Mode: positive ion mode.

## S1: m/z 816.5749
603.5345 999 C39H71O4+
116.0707 800 C5H10NO2+
211.9038 735
184.0734 592 C5H15NO4P+
627.5343 584 C41H71O4+
341.3050 190 C21H41O3+
211.9406 91
211.9322 75
211.9240 72
718.4431 61
211.9489 49
-> Composition C44H83NO10P+; not identified further. (p = 0.91). tR 13.4 min.

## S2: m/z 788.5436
211.9041 999
603.5330 396
575.5036 310 C37H67O4+
184.0734 252
211.9346 178
211.9431 158
211.9256 154
211.9516 123
211.8822 45
72.9987 40
-> [M+H]+ of PS 36:2, C42H78NO10P (rule-based lipid annotation). Only the total of carbons and double bonds is known. tR 13.5 min.

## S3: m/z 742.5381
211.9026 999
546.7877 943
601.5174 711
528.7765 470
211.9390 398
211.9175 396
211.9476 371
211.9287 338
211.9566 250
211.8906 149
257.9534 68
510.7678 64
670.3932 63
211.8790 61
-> phosphatidylethanolamine; PE 36:3; C41H76NO8P; [M+H]+. tR 13.9 min.

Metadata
Species: Saccharomyces cerevisiae
Instrument: Q Exactive
Material: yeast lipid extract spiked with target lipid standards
Method: LC-MS PRM, Q Exactive HF, C18 reverse phase
Project: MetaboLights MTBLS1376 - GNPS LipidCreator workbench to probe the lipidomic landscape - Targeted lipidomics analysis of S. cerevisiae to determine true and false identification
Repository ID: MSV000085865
